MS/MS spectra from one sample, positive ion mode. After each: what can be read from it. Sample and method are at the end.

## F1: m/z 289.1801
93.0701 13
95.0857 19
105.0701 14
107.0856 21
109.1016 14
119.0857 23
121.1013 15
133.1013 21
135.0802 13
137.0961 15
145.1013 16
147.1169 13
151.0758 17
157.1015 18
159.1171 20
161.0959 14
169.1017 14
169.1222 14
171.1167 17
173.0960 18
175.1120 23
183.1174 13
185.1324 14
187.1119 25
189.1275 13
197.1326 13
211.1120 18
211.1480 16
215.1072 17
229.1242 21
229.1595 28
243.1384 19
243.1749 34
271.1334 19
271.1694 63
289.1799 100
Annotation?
Ion formula C18H25O3+; adduct and structure open. Observed at 8.7 min.
Peak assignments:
93.0701 C7H9+
95.0857 C7H11+
105.0701 C8H9+
107.0856 C8H11+
109.1016 C8H13+
119.0857 C9H11+
137.0961 C9H13O+
147.1169 C11H15+
151.0758 C9H11O2+
157.1015 C12H13+
159.1171 C12H15+
161.0959 C11H13O+
169.1017 C13H13+
169.1222 C10H17O2+
171.1167 C13H15+
173.0960 C12H13O+
175.1120 C12H15O+
183.1174 C14H15+
185.1324 C14H17+
187.1119 C13H15O+
189.1275 C13H17O+
197.1326 C15H17+ (loss of C3H8O3)
211.1120 C15H15O+ (loss of C3H10O2)
211.1480 C16H19+ (loss of C2H6O3)
215.1072 C14H15O2+ (loss of C4H10O)
229.1595 C16H21O+ (loss of C2H4O2)
243.1384 C16H19O2+ (loss of C2H6O)
243.1749 C17H23O+ (loss of CH2O2)
271.1694 C18H23O2+ (loss of H2O)
289.1799 C18H25O3+ precursor

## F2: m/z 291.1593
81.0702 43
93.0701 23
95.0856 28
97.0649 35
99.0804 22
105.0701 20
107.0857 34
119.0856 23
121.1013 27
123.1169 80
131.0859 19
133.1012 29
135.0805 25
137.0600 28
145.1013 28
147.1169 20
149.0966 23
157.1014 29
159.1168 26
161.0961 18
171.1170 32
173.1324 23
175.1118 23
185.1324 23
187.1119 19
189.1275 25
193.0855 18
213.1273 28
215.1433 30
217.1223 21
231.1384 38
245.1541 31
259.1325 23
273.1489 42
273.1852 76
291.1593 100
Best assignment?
Ion formula C17H23O4+; adduct and structure open. Observed at 8.8 min.
Peak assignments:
81.0702 C6H9+
93.0701 C7H9+
95.0856 C7H11+
97.0649 C6H9O+
99.0804 C6H11O+
105.0701 C8H9+
107.0857 C8H11+
119.0856 C9H11+
123.1169 C9H15+
131.0859 C10H11+
137.0600 C8H9O2+
147.1169 C11H15+
149.0966 C10H13O+
157.1014 C12H13+
159.1168 C12H15+
161.0961 C11H13O+
171.1170 C13H15+
173.1324 C13H17+
175.1118 C12H15O+
185.1324 C14H17+
187.1119 C13H15O+
189.1275 C13H17O+
193.0855 C11H13O3+ (loss of C6H10O)
213.1273 C15H17O+ (loss of C2H6O3)
215.1433 C15H19O+ (loss of C2H4O3)
217.1223 C14H17O2+ (loss of C3H6O2)
231.1384 C15H19O2+ (loss of C2H4O2)
245.1541 C16H21O2+ (loss of CH2O2)
259.1325 C16H19O3+ (loss of CH4O)
273.1489 C17H21O3+ (loss of H2O)
291.1593 C17H23O4+ precursor

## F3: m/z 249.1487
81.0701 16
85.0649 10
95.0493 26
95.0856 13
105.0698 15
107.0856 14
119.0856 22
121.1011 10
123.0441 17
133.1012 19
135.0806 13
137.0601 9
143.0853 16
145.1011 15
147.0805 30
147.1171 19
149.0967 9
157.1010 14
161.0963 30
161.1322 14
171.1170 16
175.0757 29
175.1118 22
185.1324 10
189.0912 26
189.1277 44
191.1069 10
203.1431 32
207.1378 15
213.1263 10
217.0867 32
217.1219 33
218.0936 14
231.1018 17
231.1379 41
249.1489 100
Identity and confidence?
Ion formula C15H21O3+; adduct and structure open. Observed at 8.8 min.
Peak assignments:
81.0701 C6H9+
85.0649 C5H9O+
95.0493 C6H7O+
95.0856 C7H11+
105.0698 C8H9+
107.0856 C8H11+
119.0856 C9H11+
123.0441 C7H7O2+
137.0601 C8H9O2+
143.0853 C11H11+
147.0805 C10H11O+
147.1171 C11H15+
149.0967 C10H13O+
157.1010 C12H13+ (loss of C3H8O3)
161.0963 C11H13O+ (loss of C4H8O2)
161.1322 C12H17+ (loss of C3H4O3)
171.1170 C13H15+ (loss of C2H6O3)
175.0757 C11H11O2+ (loss of C4H10O)
175.1118 C12H15O+ (loss of C3H6O2)
185.1324 C14H17+ (loss of CH2O2 + H2O)
189.0912 C12H13O2+ (loss of C3H8O)
189.1277 C13H17O+ (loss of C2H4O2)
191.1069 C12H15O2+ (loss of C3H6O)
203.1431 C14H19O+ (loss of CH2O2)
207.1378 C13H19O2+ (loss of C2H2O)
217.1219 C14H17O2+ (loss of CH4O)
231.1379 C15H19O2+ (loss of H2O)
249.1489 C15H21O3+ precursor

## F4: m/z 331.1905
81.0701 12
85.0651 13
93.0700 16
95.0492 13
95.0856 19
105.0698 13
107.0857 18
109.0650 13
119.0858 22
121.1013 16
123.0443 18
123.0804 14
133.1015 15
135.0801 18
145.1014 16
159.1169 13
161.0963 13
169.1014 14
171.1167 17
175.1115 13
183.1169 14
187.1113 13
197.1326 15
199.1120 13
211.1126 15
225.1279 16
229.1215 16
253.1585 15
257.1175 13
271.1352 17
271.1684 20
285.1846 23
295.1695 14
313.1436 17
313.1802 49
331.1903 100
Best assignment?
Ion formula C20H27O4+; adduct and structure open. Observed at 8.7 min.
Peak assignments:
81.0701 C6H9+
85.0651 C5H9O+
93.0700 C7H9+
95.0492 C6H7O+
95.0856 C7H11+
105.0698 C8H9+
107.0857 C8H11+
109.0650 C7H9O+
119.0858 C9H11+
123.0443 C7H7O2+
123.0804 C8H11O+
159.1169 C12H15+
161.0963 C11H13O+
169.1014 C13H13+
171.1167 C13H15+
175.1115 C12H15O+
183.1169 C14H15+
187.1113 C13H15O+
197.1326 C15H17+
199.1120 C14H15O+
211.1126 C15H15O+
225.1279 C16H17O+
253.1585 C18H21O+ (loss of C2H6O3)
257.1175 C16H17O3+ (loss of C4H10O)
285.1846 C19H25O2+ (loss of CH2O2)
295.1695 C20H23O2+ (loss of 2 H2O)
313.1802 C20H25O3+ (loss of H2O)
331.1903 C20H27O4+ precursor

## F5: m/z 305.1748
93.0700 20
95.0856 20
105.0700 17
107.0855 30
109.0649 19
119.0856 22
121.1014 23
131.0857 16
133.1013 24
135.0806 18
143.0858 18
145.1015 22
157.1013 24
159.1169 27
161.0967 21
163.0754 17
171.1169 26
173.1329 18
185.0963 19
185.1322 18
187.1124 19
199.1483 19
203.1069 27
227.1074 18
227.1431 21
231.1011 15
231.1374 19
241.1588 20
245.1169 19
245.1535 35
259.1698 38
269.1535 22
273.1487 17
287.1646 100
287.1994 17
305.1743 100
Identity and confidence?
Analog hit: parthenolide | C=C1C(=O)OC2C1CCC(C)=CCCC1(C)OC21 | [M+H]+ | delta +56.0262 | +C3H4O. So [M+H]+ of C18H24O4. The link is tentative. Observed at 8.8 min.
Peak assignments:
93.0700 C7H9+
95.0856 C7H11+
105.0700 C8H9+
107.0855 C8H11+
109.0649 C7H9O+
119.0856 C9H11+
131.0857 C10H11+
143.0858 C11H11+
157.1013 C12H13+
159.1169 C12H15+
161.0967 C11H13O+
171.1169 C13H15+
185.0963 C13H13O+
185.1322 C14H17+
187.1124 C13H15O+
203.1069 C13H15O2+
227.1074 C15H15O2+ (loss of C3H10O2)
227.1431 C16H19O+ (loss of C2H6O3)
231.1011 C14H15O3+ (loss of C4H10O)
231.1374 C15H19O2+ (loss of C3H6O2)
241.1588 C17H21O+ (loss of CH2O2 + H2O)
245.1169 C15H17O3+ (loss of C3H8O)
245.1535 C16H21O2+ (loss of C2H4O2)
259.1698 C17H23O2+ (loss of CH2O2)
269.1535 C18H21O2+ (loss of 2 H2O)
287.1646 C18H23O3+ (loss of H2O)
305.1743 C18H25O4+ precursor

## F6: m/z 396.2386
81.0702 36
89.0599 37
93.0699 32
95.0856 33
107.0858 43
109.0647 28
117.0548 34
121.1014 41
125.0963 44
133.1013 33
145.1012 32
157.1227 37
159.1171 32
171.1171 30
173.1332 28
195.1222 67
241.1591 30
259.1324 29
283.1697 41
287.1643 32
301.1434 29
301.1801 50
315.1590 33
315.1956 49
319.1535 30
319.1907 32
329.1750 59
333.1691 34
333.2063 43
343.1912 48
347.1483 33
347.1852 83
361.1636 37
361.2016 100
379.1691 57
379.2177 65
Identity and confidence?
C21H34NO6+; most likely C21H30O6 as [M+NH4]+. No structure assigned. Observed at 8.7 min.
Peak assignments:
81.0702 C6H9+
93.0699 C7H9+
95.0856 C7H11+
107.0858 C8H11+
109.0647 C7H9O+
117.0548 C5H9O3+
125.0963 C8H13O+
157.1227 C9H17O2+
159.1171 C12H15+
171.1171 C13H15+
173.1332 C13H17+
195.1222 C8H19O5+
283.1697 C19H23O2+
287.1643 C18H23O3+
301.1434 C18H21O4+ (loss of C3H13NO2)
301.1801 C19H25O3+ (loss of C2H9NO3)
315.1590 C19H23O4+ (loss of C2H11NO2)
315.1956 C20H27O3+ (loss of CH7NO3)
319.1535 C18H23O5+ (loss of C3H11NO)
319.1907 C19H27O4+ (loss of C2H7NO2)
329.1750 C20H25O4+ (loss of CH9NO2)
333.1691 C19H25O5+ (loss of C2H9NO)
333.2063 C20H29O4+ (loss of CH5NO2)
343.1912 C21H27O4+ (loss of 2 H2O + NH3)
347.1852 C20H27O5+ (loss of CH7NO)
361.2016 C21H29O5+ (loss of H2O + NH3)

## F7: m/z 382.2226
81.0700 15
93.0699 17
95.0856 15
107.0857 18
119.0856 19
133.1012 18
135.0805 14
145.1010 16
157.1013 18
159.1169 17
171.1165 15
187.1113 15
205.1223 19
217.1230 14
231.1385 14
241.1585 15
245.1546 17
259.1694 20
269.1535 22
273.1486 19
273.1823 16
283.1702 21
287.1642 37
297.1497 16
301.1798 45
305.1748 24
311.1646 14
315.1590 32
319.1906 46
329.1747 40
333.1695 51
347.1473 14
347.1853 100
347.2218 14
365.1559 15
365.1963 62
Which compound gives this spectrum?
C20H32NO6+; most likely C20H28O6 as [M+NH4]+. No structure assigned. Observed at 8.8 min.
Peak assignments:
81.0700 C6H9+
93.0699 C7H9+
95.0856 C7H11+
107.0857 C8H11+
119.0856 C9H11+
157.1013 C12H13+
159.1169 C12H15+
171.1165 C13H15+
187.1113 C13H15O+
205.1223 C13H17O2+
217.1230 C14H17O2+
231.1385 C15H19O2+
241.1585 C17H21O+
245.1546 C16H21O2+
259.1694 C17H23O2+
269.1535 C18H21O2+
273.1486 C17H21O3+
283.1702 C19H23O2+ (loss of CH9NO4)
287.1642 C18H23O3+ (loss of C2H9NO3)
297.1497 C19H21O3+ (loss of CH11NO3)
301.1798 C19H25O3+ (loss of CH7NO3)
305.1748 C18H25O4+ (loss of C2H7NO2)
311.1646 C20H23O3+ (loss of H9NO3)
315.1590 C19H23O4+ (loss of CH9NO2)
319.1906 C19H27O4+ (loss of CH5NO2)
329.1747 C20H25O4+ (loss of 2 H2O + NH3)
333.1695 C19H25O5+ (loss of CH7NO)
347.1853 C20H27O5+ (loss of H2O + NH3)
365.1963 C20H29O6+ (loss of NH3)

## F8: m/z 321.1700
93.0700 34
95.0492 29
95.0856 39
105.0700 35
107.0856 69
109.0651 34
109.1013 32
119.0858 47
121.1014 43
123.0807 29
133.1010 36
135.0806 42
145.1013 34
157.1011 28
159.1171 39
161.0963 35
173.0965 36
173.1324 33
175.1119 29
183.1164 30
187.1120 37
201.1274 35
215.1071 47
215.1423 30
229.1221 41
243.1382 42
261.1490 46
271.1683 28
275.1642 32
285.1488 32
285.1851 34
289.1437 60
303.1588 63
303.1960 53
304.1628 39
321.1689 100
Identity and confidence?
C18H25O5+; most likely C18H24O5 as [M+H]+. No structure assigned. Observed at 8.8 min.
Peak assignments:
93.0700 C7H9+
95.0492 C6H7O+
95.0856 C7H11+
105.0700 C8H9+
107.0856 C8H11+
109.0651 C7H9O+
109.1013 C8H13+
119.0858 C9H11+
123.0807 C8H11O+
157.1011 C12H13+
159.1171 C12H15+
161.0963 C11H13O+
173.0965 C12H13O+
173.1324 C13H17+
175.1119 C12H15O+
183.1164 C14H15+
187.1120 C13H15O+
201.1274 C14H17O+
215.1071 C14H15O2+
229.1221 C15H17O2+ (loss of C3H8O3)
243.1382 C16H19O2+ (loss of C2H6O3)
261.1490 C16H21O3+ (loss of C2H4O2)
275.1642 C17H23O3+ (loss of CH2O2)
285.1488 C18H21O3+ (loss of 2 H2O)
289.1437 C17H21O4+ (loss of CH4O)
303.1588 C18H23O4+ (loss of H2O)
321.1689 C18H25O5+ precursor

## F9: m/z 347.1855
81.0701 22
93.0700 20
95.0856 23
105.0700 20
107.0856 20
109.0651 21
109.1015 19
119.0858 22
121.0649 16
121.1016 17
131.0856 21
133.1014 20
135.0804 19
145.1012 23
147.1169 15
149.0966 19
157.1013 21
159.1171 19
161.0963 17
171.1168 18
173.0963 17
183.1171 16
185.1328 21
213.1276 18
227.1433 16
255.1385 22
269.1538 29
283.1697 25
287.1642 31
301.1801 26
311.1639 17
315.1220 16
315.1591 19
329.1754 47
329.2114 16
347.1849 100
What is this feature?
Ion formula C20H27O5+; adduct and structure open. Observed at 8.8 min.
Peak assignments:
81.0701 C6H9+
93.0700 C7H9+
95.0856 C7H11+
105.0700 C8H9+
107.0856 C8H11+
109.0651 C7H9O+
109.1015 C8H13+
119.0858 C9H11+
121.0649 C8H9O+
131.0856 C10H11+
147.1169 C11H15+
149.0966 C10H13O+
157.1013 C12H13+
159.1171 C12H15+
161.0963 C11H13O+
171.1168 C13H15+
173.0963 C12H13O+
183.1171 C14H15+
185.1328 C14H17+
213.1276 C15H17O+
227.1433 C16H19O+
255.1385 C17H19O2+ (loss of C3H8O3)
269.1538 C18H21O2+ (loss of C2H6O3)
283.1697 C19H23O2+ (loss of CH2O2 + H2O)
287.1642 C18H23O3+ (loss of C2H4O2)
301.1801 C19H25O3+ (loss of CH2O2)
311.1639 C20H23O3+ (loss of 2 H2O)
315.1591 C19H23O4+ (loss of CH4O)
329.1754 C20H25O4+ (loss of H2O)
347.1849 C20H27O5+ precursor

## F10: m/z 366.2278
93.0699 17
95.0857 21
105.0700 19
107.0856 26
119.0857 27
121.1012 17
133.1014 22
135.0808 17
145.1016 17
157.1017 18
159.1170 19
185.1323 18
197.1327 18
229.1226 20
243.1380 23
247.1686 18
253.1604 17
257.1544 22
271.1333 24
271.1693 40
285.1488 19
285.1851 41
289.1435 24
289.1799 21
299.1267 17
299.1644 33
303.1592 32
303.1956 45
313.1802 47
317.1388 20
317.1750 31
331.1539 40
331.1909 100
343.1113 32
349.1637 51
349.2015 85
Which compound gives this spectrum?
C20H32NO5+; most likely C20H28O5 as [M+NH4]+. No structure assigned. Observed at 8.8 min.
Peak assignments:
93.0699 C7H9+
95.0857 C7H11+
105.0700 C8H9+
107.0856 C8H11+
119.0857 C9H11+
157.1017 C12H13+
159.1170 C12H15+
185.1323 C14H17+
197.1327 C15H17+
247.1686 C16H23O2+
257.1544 C17H21O2+
271.1333 C17H19O3+ (loss of C3H13NO2)
271.1693 C18H23O2+ (loss of C2H9NO3)
285.1488 C18H21O3+ (loss of C2H11NO2)
285.1851 C19H25O2+ (loss of CH7NO3)
289.1435 C17H21O4+ (loss of C3H11NO)
289.1799 C18H25O3+ (loss of C2H7NO2)
299.1644 C19H23O3+ (loss of CH9NO2)
303.1592 C18H23O4+ (loss of C2H9NO)
303.1956 C19H27O3+ (loss of CH5NO2)
313.1802 C20H25O3+ (loss of 2 H2O + NH3)
317.1750 C19H25O4+ (loss of CH7NO)
331.1909 C20H27O4+ (loss of H2O + NH3)
349.2015 C20H29O5+ (loss of NH3)

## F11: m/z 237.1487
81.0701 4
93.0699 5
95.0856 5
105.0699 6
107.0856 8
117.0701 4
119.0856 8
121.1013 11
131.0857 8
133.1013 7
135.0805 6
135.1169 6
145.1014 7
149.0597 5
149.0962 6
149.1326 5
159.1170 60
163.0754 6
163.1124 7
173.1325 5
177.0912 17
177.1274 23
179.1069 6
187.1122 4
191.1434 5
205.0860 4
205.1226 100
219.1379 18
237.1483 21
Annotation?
C14H21O3+; most likely C14H20O3 as [M+H]+. No structure assigned. Observed at 8.7 min.
Peak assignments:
81.0701 C6H9+
93.0699 C7H9+
95.0856 C7H11+
105.0699 C8H9+
107.0856 C8H11+
117.0701 C9H9+
119.0856 C9H11+
131.0857 C10H11+
135.1169 C10H15+
149.0597 C9H9O2+ (loss of C5H12O)
149.0962 C10H13O+ (loss of C4H8O2)
149.1326 C11H17+ (loss of C3H4O3)
159.1170 C12H15+ (loss of C2H6O3)
163.0754 C10H11O2+ (loss of C4H10O)
163.1124 C11H15O+ (loss of C3H6O2)
173.1325 C13H17+ (loss of CH2O2 + H2O)
177.0912 C11H13O2+ (loss of C3H8O)
177.1274 C12H17O+ (loss of C2H4O2)
179.1069 C11H15O2+ (loss of C3H6O)
187.1122 C13H15O+ (loss of CH6O2)
191.1434 C13H19O+ (loss of CH2O2)
205.1226 C13H17O2+ (loss of CH4O)
219.1379 C14H19O2+ (loss of H2O)
237.1483 C14H21O3+ precursor

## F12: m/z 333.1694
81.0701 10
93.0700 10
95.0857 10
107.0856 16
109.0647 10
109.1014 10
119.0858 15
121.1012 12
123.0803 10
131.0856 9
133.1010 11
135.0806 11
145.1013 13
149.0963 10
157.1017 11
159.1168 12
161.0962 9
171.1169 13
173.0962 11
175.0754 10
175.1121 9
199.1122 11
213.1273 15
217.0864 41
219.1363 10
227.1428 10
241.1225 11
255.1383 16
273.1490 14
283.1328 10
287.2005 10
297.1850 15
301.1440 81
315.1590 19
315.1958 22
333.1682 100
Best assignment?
Ion formula C19H25O5+; adduct and structure open. May be an in-source fragment of F6. Observed at 8.8 min.
Peak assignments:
81.0701 C6H9+
93.0700 C7H9+
95.0857 C7H11+
107.0856 C8H11+
109.0647 C7H9O+
109.1014 C8H13+
119.0858 C9H11+
123.0803 C8H11O+
131.0856 C10H11+
149.0963 C10H13O+
157.1017 C12H13+
159.1168 C12H15+
161.0962 C11H13O+
171.1169 C13H15+
173.0962 C12H13O+
175.0754 C11H11O2+
175.1121 C12H15O+
199.1122 C14H15O+
213.1273 C15H17O+
217.0864 C13H13O3+
227.1428 C16H19O+
241.1225 C16H17O2+ (loss of C3H8O3)
255.1383 C17H19O2+ (loss of C2H6O3)
273.1490 C17H21O3+ (loss of C2H4O2)
283.1328 C18H19O3+ (loss of CH6O2)
301.1440 C18H21O4+ (loss of CH4O)
315.1590 C19H23O4+ (loss of H2O)
333.1682 C19H25O5+ precursor

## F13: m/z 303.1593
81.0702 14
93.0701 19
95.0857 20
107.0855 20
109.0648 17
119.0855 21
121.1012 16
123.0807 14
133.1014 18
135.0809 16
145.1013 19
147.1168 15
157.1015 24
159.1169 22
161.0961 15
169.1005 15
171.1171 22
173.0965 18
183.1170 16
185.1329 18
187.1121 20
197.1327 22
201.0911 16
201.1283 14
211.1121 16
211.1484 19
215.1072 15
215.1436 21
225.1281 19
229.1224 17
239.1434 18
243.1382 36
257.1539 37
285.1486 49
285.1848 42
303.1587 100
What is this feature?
Ion formula C18H23O4+; adduct and structure open. Observed at 8.8 min.
Peak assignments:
81.0702 C6H9+
93.0701 C7H9+
95.0857 C7H11+
107.0855 C8H11+
109.0648 C7H9O+
119.0855 C9H11+
123.0807 C8H11O+
147.1168 C11H15+
157.1015 C12H13+
159.1169 C12H15+
161.0961 C11H13O+
169.1005 C13H13+
171.1171 C13H15+
173.0965 C12H13O+
183.1170 C14H15+
185.1329 C14H17+
187.1121 C13H15O+
197.1327 C15H17+
201.0911 C13H13O2+
201.1283 C14H17O+
211.1121 C15H15O+ (loss of C3H8O3)
211.1484 C16H19+ (loss of C2H4O4)
215.1072 C14H15O2+ (loss of C4H8O2)
215.1436 C15H19O+ (loss of C3H4O3)
225.1281 C16H17O+ (loss of C2H6O3)
229.1224 C15H17O2+ (loss of C3H6O2)
239.1434 C17H19O+ (loss of CH2O2 + H2O)
243.1382 C16H19O2+ (loss of C2H4O2)
257.1539 C17H21O2+ (loss of CH2O2)
285.1486 C18H21O3+ (loss of H2O)
303.1587 C18H23O4+ precursor

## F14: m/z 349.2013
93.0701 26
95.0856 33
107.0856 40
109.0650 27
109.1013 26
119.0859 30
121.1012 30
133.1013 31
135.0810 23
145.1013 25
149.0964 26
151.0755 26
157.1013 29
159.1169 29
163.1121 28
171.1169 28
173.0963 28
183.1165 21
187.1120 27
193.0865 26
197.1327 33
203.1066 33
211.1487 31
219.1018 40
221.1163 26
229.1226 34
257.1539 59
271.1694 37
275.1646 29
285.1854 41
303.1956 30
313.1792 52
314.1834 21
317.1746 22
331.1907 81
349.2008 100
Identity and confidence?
Ion formula C20H29O5+; adduct and structure open. Observed at 8.7 min.
Peak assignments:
93.0701 C7H9+
95.0856 C7H11+
107.0856 C8H11+
109.0650 C7H9O+
109.1013 C8H13+
119.0859 C9H11+
149.0964 C10H13O+
151.0755 C9H11O2+
157.1013 C12H13+
159.1169 C12H15+
163.1121 C11H15O+
171.1169 C13H15+
173.0963 C12H13O+
183.1165 C14H15+
187.1120 C13H15O+
193.0865 C11H13O3+
197.1327 C15H17+
203.1066 C13H15O2+
211.1487 C16H19+
219.1018 C13H15O3+
229.1226 C15H17O2+
257.1539 C17H21O2+ (loss of C3H8O3)
271.1694 C18H23O2+ (loss of C2H6O3)
275.1646 C17H23O3+ (loss of C3H6O2)
285.1854 C19H25O2+ (loss of CH2O2 + H2O)
303.1956 C19H27O3+ (loss of CH2O2)
313.1792 C20H25O3+ (loss of 2 H2O)
317.1746 C19H25O4+ (loss of CH4O)
331.1907 C20H27O4+ (loss of H2O)
349.2008 C20H29O5+ precursor

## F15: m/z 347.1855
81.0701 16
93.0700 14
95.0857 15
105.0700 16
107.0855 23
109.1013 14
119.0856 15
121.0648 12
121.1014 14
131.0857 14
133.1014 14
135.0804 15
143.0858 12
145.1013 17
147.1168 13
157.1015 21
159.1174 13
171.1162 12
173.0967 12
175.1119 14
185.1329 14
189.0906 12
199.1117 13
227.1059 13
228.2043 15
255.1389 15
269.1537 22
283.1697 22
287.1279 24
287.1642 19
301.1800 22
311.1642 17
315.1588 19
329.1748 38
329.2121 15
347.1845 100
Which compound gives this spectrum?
Ion formula C20H27O5+; adduct and structure open. Observed at 8.7 min.
Peak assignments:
81.0701 C6H9+
93.0700 C7H9+
95.0857 C7H11+
105.0700 C8H9+
107.0855 C8H11+
109.1013 C8H13+
119.0856 C9H11+
121.0648 C8H9O+
131.0857 C10H11+
143.0858 C11H11+
147.1168 C11H15+
157.1015 C12H13+
159.1174 C12H15+
171.1162 C13H15+
173.0967 C12H13O+
175.1119 C12H15O+
185.1329 C14H17+
189.0906 C12H13O2+
199.1117 C14H15O+
255.1389 C17H19O2+ (loss of C3H8O3)
269.1537 C18H21O2+ (loss of C2H6O3)
283.1697 C19H23O2+ (loss of CH2O2 + H2O)
287.1279 C17H19O4+ (loss of C3H8O)
287.1642 C18H23O3+ (loss of C2H4O2)
301.1800 C19H25O3+ (loss of CH2O2)
311.1642 C20H23O3+ (loss of 2 H2O)
315.1588 C19H23O4+ (loss of CH4O)
329.1748 C20H25O4+ (loss of H2O)
347.1845 C20H27O5+ precursor

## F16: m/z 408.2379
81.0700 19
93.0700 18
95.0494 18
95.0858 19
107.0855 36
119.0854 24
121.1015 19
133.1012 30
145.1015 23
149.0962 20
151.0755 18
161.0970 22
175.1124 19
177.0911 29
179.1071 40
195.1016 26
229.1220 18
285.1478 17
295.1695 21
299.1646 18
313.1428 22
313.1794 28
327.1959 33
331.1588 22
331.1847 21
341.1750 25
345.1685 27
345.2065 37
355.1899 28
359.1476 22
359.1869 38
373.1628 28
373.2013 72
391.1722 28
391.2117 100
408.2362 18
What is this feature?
C22H34NO6+; most likely C22H30O6 as [M+NH4]+. No structure assigned. Observed at 8.7 min.
Peak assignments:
81.0700 C6H9+
93.0700 C7H9+
95.0494 C6H7O+
95.0858 C7H11+
107.0855 C8H11+
119.0854 C9H11+
149.0962 C10H13O+
151.0755 C9H11O2+
161.0970 C11H13O+
175.1124 C12H15O+
177.0911 C11H13O2+
179.1071 C11H15O2+
195.1016 C11H15O3+
229.1220 C15H17O2+
295.1695 C20H23O2+
299.1646 C19H23O3+
313.1428 C19H21O4+ (loss of C3H13NO2)
313.1794 C20H25O3+ (loss of C2H9NO3)
327.1959 C21H27O3+ (loss of CH7NO3)
341.1750 C21H25O4+ (loss of CH9NO2)
345.2065 C21H29O4+ (loss of CH5NO2)
355.1899 C22H27O4+ (loss of 2 H2O + NH3)
373.2013 C22H29O5+ (loss of H2O + NH3)
391.2117 C22H31O6+ (loss of NH3)
408.2362 C22H34NO6+ precursor

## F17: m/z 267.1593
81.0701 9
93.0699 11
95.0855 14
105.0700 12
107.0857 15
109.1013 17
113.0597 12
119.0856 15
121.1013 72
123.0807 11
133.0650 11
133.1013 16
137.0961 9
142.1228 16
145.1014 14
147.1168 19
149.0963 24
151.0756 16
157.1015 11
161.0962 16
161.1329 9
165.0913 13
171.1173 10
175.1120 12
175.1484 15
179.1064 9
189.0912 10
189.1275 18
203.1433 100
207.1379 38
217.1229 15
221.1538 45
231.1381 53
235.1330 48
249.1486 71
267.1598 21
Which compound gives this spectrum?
Ion formula C15H23O4+; adduct and structure open. Observed at 8.7 min.
Peak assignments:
81.0701 C6H9+
93.0699 C7H9+
95.0855 C7H11+
105.0700 C8H9+
107.0857 C8H11+
109.1013 C8H13+
113.0597 C6H9O2+
119.0856 C9H11+
123.0807 C8H11O+
133.0650 C9H9O+
137.0961 C9H13O+
147.1168 C11H15+
149.0963 C10H13O+
151.0756 C9H11O2+
157.1015 C12H13+
161.0962 C11H13O+
161.1329 C12H17+
165.0913 C10H13O2+
171.1173 C13H15+ (loss of C2H8O4)
175.1120 C12H15O+ (loss of C3H8O3)
175.1484 C13H19+ (loss of C2H4O4)
179.1064 C11H15O2+ (loss of C4H8O2)
189.0912 C12H13O2+ (loss of C3H10O2)
189.1275 C13H17O+ (loss of C2H6O3)
203.1433 C14H19O+ (loss of CH2O2 + H2O)
207.1379 C13H19O2+ (loss of C2H4O2)
217.1229 C14H17O2+ (loss of CH6O2)
221.1538 C14H21O2+ (loss of CH2O2)
231.1381 C15H19O2+ (loss of 2 H2O)
235.1330 C14H19O3+ (loss of CH4O)
249.1486 C15H21O3+ (loss of H2O)
267.1598 C15H23O4+ precursor

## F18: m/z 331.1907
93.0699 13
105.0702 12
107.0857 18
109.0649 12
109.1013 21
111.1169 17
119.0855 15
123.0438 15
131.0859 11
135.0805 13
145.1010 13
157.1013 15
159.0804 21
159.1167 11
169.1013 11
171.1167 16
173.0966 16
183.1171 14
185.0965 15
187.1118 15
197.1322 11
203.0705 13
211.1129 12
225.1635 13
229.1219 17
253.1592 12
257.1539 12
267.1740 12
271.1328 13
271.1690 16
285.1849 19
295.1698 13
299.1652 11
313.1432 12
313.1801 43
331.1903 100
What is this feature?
Ion formula C20H27O4+; adduct and structure open. Observed at 8.8 min.
Peak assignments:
93.0699 C7H9+
105.0702 C8H9+
107.0857 C8H11+
109.0649 C7H9O+
109.1013 C8H13+
111.1169 C8H15+
119.0855 C9H11+
123.0438 C7H7O2+
131.0859 C10H11+
157.1013 C12H13+
159.0804 C11H11O+
159.1167 C12H15+
169.1013 C13H13+
171.1167 C13H15+
173.0966 C12H13O+
183.1171 C14H15+
185.0965 C13H13O+
187.1118 C13H15O+
197.1322 C15H17+
203.0705 C12H11O3+
211.1129 C15H15O+
225.1635 C17H21+
229.1219 C15H17O2+
253.1592 C18H21O+ (loss of C2H6O3)
257.1539 C17H21O2+ (loss of C3H6O2)
267.1740 C19H23O+ (loss of CH2O2 + H2O)
271.1328 C17H19O3+ (loss of C3H8O)
271.1690 C18H23O2+ (loss of C2H4O2)
285.1849 C19H25O2+ (loss of CH2O2)
295.1698 C20H23O2+ (loss of 2 H2O)
299.1652 C19H23O3+ (loss of CH4O)
313.1801 C20H25O3+ (loss of H2O)
331.1903 C20H27O4+ precursor

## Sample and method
Source given for the study: Ocean Environmental Samples
Mass spectrometer: Q Exactive
Sample metadata: method: Q Exactive
Dataset: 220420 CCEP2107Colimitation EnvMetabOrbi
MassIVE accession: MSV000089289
